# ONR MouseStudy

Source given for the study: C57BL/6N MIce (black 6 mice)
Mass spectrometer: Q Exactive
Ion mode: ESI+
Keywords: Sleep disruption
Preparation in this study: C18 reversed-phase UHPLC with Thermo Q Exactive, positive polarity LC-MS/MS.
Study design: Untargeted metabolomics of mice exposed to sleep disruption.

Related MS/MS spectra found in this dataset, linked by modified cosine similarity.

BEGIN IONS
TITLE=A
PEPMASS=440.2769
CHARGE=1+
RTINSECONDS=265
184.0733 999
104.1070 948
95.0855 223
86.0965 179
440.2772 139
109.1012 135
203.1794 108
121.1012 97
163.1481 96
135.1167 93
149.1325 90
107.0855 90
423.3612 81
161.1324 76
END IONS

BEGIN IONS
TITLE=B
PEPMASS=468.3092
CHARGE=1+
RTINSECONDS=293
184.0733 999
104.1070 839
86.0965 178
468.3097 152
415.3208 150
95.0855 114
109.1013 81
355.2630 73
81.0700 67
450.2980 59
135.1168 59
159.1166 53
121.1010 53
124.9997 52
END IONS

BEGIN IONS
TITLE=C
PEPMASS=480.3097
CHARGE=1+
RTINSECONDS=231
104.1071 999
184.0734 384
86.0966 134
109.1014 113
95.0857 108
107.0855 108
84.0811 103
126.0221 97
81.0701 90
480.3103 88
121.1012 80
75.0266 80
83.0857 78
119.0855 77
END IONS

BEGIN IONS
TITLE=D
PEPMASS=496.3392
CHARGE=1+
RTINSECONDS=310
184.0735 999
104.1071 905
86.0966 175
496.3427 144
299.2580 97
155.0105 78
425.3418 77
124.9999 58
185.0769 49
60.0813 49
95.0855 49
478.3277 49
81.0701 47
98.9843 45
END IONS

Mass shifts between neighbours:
D vs B: delta m/z 28.0300, +C2H4
B vs A: delta m/z 28.0323, +C2H4
C vs B: delta m/z 12.0005, +C

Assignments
D: Fragments are those of a lysophosphatidylcholine. Mass fits LPC 16:0, C24H50NO7P, as [M+H]+.
B: LPC 14:0, C22H46NO7P, [M+H]+; lysophosphatidylcholine by its class-specific fragments.
A: Assigned ions: 184.0733 C5H15NO4P+, 104.1070 C5H14NO+, 95.0855 C7H11+, 86.0965 C5H12N+. LPC 12:0, C20H42NO7P, [M+H]+; lysophosphatidylcholine by its class-specific fragments. Branching and the place of the chain on the backbone are not determined.
C: Fragments are those of a lysophosphatidylcholine. Mass fits LPC 15:1, C23H46NO7P, as [M+H]+. The chain is known only by its carbons and double bonds.
